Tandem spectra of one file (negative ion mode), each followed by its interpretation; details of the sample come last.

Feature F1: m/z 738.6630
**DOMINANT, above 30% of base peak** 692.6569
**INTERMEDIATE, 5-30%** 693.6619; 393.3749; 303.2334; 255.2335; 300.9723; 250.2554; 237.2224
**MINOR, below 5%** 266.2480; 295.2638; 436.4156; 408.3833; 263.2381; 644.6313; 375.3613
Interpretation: The ion is C45H88NO6-. Class: Sphingolipids. RT = 9.5 min Collision energy 28.
Peak formulas, by exact mass: m/z 692.6569 C44H86NO4- (loss of CH2O2); m/z 393.3749 C26H49O2-; m/z 303.2334 C20H31O2-; m/z 295.2638 C19H35O2-; m/z 255.2335 C16H31O2-; m/z 250.2554 C17H32N-; m/z 237.2224 C16H29O-

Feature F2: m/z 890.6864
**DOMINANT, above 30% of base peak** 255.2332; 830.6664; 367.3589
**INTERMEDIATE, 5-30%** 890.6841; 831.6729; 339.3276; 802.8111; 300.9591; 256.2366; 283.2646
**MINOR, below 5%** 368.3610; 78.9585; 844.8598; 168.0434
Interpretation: Level 3: PC 16:0_24:0 | C48H96NO8P | [M+HCOO]-. RT = 9.5 min Collision energy 28.
Peak formulas, by exact mass: m/z 890.6841 C49H97NO10P- (precursor); m/z 830.6664 C47H93NO8P- (loss of C2H4O2); m/z 367.3589 C24H47O2-; m/z 339.3276 C22H43O2-; m/z 283.2646 C18H35O2-; m/z 255.2332 C16H31O2-; m/z 78.9585 O3P-

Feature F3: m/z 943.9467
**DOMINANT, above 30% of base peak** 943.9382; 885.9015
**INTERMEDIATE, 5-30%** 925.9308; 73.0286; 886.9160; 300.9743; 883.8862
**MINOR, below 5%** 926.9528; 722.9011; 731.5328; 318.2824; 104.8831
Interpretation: No confident match or formula. RT = 9.7 min Collision energy 28.

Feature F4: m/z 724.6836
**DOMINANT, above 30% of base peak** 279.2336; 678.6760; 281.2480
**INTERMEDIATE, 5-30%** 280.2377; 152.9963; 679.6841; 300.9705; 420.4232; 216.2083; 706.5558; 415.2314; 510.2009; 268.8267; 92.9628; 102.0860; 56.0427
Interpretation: The ion is C45H90NO5-. Class: Sphingolipids. RT = 9.8 min Collision energy 28.
Peak formulas, by exact mass: m/z 678.6760 C44H88NO3- (loss of CH2O2); m/z 420.4232 C28H54NO-; m/z 281.2480 C18H33O2-; m/z 279.2336 C18H31O2-

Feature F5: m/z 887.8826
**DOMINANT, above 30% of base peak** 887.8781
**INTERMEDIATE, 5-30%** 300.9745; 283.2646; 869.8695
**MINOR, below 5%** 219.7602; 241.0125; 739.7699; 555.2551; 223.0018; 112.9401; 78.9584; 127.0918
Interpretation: No confident match or formula. RT = 9.7 min Collision energy 28.

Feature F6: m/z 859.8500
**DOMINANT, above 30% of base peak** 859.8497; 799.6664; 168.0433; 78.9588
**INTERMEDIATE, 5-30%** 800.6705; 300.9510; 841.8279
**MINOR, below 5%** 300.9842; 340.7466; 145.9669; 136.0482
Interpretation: Not annotated. RT = 9.6 min Collision energy 28.

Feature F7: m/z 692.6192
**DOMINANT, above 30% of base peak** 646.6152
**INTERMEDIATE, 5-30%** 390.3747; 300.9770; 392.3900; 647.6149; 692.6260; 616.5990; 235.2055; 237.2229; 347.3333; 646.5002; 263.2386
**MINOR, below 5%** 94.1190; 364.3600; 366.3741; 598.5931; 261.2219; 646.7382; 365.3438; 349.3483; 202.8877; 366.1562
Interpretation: The ion is C43H82NO5-. RT = 9.5 min Collision energy 28.
Peak formulas, by exact mass: m/z 692.6260 C43H82NO5- (precursor); m/z 646.6152 C42H80NO3- (loss of CH2O2); m/z 598.5931 C41H76NO- (loss of C2H6O4); m/z 392.3900 C26H50NO-; m/z 390.3747 C26H48NO-; m/z 366.3741 C24H48NO-; m/z 364.3600 C24H46NO-; m/z 347.3333 C24H43O-; m/z 263.2386 C18H31O-; m/z 261.2219 C18H29O-; m/z 237.2229 C16H29O-

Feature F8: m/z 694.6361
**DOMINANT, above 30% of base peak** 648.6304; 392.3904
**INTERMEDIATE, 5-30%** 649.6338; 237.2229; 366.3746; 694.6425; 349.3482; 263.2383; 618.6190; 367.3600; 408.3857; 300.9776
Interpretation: The ion is C43H84NO5-. RT = 9.6 min Collision energy 28.
Peak formulas, by exact mass: m/z 694.6425 C43H84NO5- (precursor); m/z 648.6304 C42H82NO3- (loss of CH2O2); m/z 618.6190 C41H80NO2- (loss of C2H4O3); m/z 408.3857 C26H50NO2-; m/z 392.3904 C26H50NO-; m/z 367.3600 C24H47O2-; m/z 366.3746 C24H48NO-; m/z 349.3482 C24H45O-; m/z 263.2383 C18H31O-; m/z 237.2229 C16H29O-

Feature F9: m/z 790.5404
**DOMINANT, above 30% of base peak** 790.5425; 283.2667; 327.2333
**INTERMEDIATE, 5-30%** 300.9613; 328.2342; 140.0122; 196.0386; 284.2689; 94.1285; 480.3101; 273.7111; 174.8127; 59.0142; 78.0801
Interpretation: phosphatidylethanolamine; PE 18:0_22:6; C45H78NO8P; [M-H]-. RT = 9.7 min Collision energy 28.
Peak formulas, by exact mass: m/z 790.5425 C45H77NO8P- (precursor); m/z 480.3101 C23H47NO7P-; m/z 327.2333 C22H31O2-; m/z 196.0386 C5H11NO5P-; m/z 140.0122 C2H7NO4P-; m/z 59.0142 C2H3O2-

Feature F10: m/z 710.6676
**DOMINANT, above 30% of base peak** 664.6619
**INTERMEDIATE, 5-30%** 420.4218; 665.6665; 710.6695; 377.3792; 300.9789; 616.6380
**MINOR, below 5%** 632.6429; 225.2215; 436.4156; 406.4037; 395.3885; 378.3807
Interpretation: The ion is C44H88NO5-. RT = 9.8 min Collision energy 28.
Peak formulas, by exact mass: m/z 710.6695 C44H88NO5- (precursor); m/z 664.6619 C43H86NO3- (loss of CH2O2); m/z 436.4156 C28H54NO2-; m/z 420.4218 C28H54NO-; m/z 377.3792 C26H49O-

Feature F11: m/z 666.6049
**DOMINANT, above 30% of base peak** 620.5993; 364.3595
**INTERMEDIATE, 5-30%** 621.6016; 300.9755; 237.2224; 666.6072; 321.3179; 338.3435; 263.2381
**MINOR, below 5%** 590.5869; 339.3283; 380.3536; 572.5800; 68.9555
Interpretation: The ion is C41H80NO5-. RT = 9.5 min Collision energy 28.
Peak formulas, by exact mass: m/z 666.6072 C41H80NO5- (precursor); m/z 620.5993 C40H78NO3- (loss of CH2O2); m/z 590.5869 C39H76NO2- (loss of C2H4O3); m/z 380.3536 C24H46NO2-; m/z 364.3595 C24H46NO-; m/z 339.3283 C22H43O2-; m/z 338.3435 C22H44NO-; m/z 321.3179 C22H41O-; m/z 263.2381 C18H31O-; m/z 237.2224 C16H29O-

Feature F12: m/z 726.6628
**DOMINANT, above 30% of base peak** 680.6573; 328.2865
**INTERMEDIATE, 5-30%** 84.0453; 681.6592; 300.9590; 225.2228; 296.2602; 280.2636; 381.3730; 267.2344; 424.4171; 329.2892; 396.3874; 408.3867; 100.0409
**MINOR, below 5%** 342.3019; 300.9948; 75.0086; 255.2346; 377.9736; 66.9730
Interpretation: The ion is C44H88NO6-. RT = 9.6 min Collision energy 28.
Peak formulas, by exact mass: m/z 680.6573 C43H86NO4- (loss of CH2O2); m/z 424.4171 C27H54NO2-; m/z 408.3867 C26H50NO2-; m/z 381.3730 C25H49O2-; m/z 342.3019 C20H40NO3-; m/z 328.2865 C19H38NO3-; m/z 296.2602 C18H34NO2-; m/z 267.2344 C17H31O2-; m/z 225.2228 C15H29O-; m/z 100.0409 C4H6NO2-; m/z 84.0453 C4H6NO-; m/z 75.0086 C2H3O3-

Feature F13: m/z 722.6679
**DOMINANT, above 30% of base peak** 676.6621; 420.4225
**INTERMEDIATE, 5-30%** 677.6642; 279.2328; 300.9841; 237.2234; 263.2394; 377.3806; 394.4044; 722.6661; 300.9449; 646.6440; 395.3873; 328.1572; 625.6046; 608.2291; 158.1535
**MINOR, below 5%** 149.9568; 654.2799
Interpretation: The ion is C45H88NO5-. RT = 9.7 min Collision energy 28.
Peak formulas, by exact mass: m/z 722.6661 C45H88NO5- (precursor); m/z 676.6621 C44H86NO3- (loss of CH2O2); m/z 420.4225 C28H54NO-; m/z 394.4044 C26H52NO-; m/z 377.3806 C26H49O-; m/z 279.2328 C18H31O2-; m/z 263.2394 C18H31O-; m/z 237.2234 C16H29O-

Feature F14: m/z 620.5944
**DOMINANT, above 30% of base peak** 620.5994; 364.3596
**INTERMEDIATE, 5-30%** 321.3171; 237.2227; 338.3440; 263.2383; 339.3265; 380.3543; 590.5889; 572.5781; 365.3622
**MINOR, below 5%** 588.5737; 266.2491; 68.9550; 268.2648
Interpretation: Unassigned. RT = 9.4 min Collision energy 28.

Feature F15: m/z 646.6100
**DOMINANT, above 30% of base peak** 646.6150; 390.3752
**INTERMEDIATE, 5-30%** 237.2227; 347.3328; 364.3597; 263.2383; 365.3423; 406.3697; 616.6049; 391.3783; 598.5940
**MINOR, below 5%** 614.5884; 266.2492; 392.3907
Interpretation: No confident match or formula. RT = 9.4 min Collision energy 28.

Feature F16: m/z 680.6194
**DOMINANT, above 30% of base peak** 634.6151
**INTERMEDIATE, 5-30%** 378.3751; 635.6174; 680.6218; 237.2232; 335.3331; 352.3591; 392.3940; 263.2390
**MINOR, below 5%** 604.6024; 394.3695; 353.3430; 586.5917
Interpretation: The ion is C42H82NO5-. RT = 9.5 min Collision energy 28.
Peak formulas, by exact mass: m/z 680.6218 C42H82NO5- (precursor); m/z 634.6151 C41H80NO3- (loss of CH2O2); m/z 604.6024 C40H78NO2- (loss of C2H4O3); m/z 394.3695 C25H48NO2-; m/z 378.3751 C25H48NO-; m/z 352.3591 C23H46NO-; m/z 335.3331 C23H43O-; m/z 263.2390 C18H31O-; m/z 237.2232 C16H29O-

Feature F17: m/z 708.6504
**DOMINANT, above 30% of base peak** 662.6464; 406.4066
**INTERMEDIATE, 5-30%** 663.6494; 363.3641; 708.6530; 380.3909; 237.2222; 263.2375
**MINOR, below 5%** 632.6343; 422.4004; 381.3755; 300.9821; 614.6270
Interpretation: The ion is C44H86NO5-. Class: Sphingolipids. RT = 9.6 min Collision energy 28.
Peak formulas, by exact mass: m/z 708.6530 C44H86NO5- (precursor); m/z 662.6464 C43H84NO3- (loss of CH2O2); m/z 632.6343 C42H82NO2- (loss of C2H4O3); m/z 422.4004 C27H52NO2-; m/z 406.4066 C27H52NO-; m/z 380.3909 C25H50NO-; m/z 363.3641 C25H47O-; m/z 263.2375 C18H31O-; m/z 237.2222 C16H29O-

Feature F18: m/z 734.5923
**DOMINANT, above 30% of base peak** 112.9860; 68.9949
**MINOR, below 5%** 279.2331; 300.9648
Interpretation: The ion is C42H81NNaO7-. This ion alone may not settle the call. RT = 9.4 min Collision energy 28.
Peak formulas, by exact mass: m/z 279.2331 C18H31O2-; m/z 112.9860 C2H2NaO4-

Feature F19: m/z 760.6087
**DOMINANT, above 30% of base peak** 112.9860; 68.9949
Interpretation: The ion is C44H83NNaO7-. This ion alone may not settle the call. RT = 9.4 min Collision energy 28.
Peak formulas, by exact mass: m/z 112.9860 C2H2NaO4-

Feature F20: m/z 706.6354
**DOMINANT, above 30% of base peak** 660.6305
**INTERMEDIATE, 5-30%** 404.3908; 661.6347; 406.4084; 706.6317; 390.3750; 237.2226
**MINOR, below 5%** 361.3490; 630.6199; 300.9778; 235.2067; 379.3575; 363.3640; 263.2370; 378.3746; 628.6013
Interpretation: The ion is C44H84NO5-. Class: Sphingolipids. RT = 9.5 min Collision energy 28.
Peak formulas, by exact mass: m/z 706.6317 C44H84NO5- (precursor); m/z 660.6305 C43H82NO3- (loss of CH2O2); m/z 630.6199 C42H80NO2- (loss of C2H4O3); m/z 404.3908 C27H50NO-; m/z 390.3750 C26H48NO-; m/z 361.3490 C25H45O-; m/z 237.2226 C16H29O-

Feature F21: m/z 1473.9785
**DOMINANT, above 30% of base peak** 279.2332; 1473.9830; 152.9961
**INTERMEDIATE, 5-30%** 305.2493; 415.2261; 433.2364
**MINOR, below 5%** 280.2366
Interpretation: No confident match or formula. RT = 9.6 min Collision energy 28.

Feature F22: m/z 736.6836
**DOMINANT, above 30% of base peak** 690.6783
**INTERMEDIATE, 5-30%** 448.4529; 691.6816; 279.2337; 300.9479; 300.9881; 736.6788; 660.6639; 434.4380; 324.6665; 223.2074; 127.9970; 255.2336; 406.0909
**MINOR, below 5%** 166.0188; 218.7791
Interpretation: The ion is C46H90NO5-. RT = 9.8 min Collision energy 28.
Peak formulas, by exact mass: m/z 736.6788 C46H90NO5- (precursor); m/z 690.6783 C45H88NO3- (loss of CH2O2); m/z 448.4529 C30H58NO-; m/z 434.4380 C29H56NO-; m/z 279.2337 C18H31O2-; m/z 255.2336 C16H31O2-; m/z 223.2074 C15H27O-

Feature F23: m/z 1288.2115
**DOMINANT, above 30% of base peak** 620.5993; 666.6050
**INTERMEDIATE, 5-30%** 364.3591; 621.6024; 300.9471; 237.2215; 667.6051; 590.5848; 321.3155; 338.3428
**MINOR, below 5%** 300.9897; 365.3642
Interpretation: Unknown. RT = 9.4 min Collision energy 28.

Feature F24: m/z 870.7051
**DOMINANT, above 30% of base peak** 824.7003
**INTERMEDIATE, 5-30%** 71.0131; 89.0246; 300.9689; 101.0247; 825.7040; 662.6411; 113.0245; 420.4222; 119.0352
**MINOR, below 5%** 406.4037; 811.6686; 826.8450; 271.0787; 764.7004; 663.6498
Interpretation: The ion is C50H96NO10-. Class: Sphingolipids. RT = 9.5 min Collision energy 28.
Peak formulas, by exact mass: m/z 824.7003 C49H94NO8- (loss of CH2O2); m/z 811.6686 C48H91O9- (loss of C2H5NO); m/z 420.4222 C28H54NO-; m/z 119.0352 C4H7O4-; m/z 113.0245 C5H5O3-; m/z 101.0247 C4H5O3-; m/z 89.0246 C3H5O3-; m/z 71.0131 C3H3O2-

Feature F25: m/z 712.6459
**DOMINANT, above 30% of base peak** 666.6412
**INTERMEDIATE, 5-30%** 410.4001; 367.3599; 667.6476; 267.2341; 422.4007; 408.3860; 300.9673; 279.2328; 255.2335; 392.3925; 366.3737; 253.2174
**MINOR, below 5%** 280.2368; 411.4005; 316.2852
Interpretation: The ion is C43H86NO6-. RT = 9.5 min Collision energy 28.
Peak formulas, by exact mass: m/z 666.6412 C42H84NO4- (loss of CH2O2); m/z 422.4007 C27H52NO2-; m/z 410.4001 C26H52NO2-; m/z 408.3860 C26H50NO2-; m/z 367.3599 C24H47O2-; m/z 366.3737 C24H48NO-; m/z 279.2328 C18H31O2-; m/z 267.2341 C17H31O2-; m/z 255.2335 C16H31O2-; m/z 253.2174 C16H29O2-

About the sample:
Organism or sample type: Mus musculus
Mass spectrometer: Thermo Q Exactive HF hybrid Orbitrap
Sample: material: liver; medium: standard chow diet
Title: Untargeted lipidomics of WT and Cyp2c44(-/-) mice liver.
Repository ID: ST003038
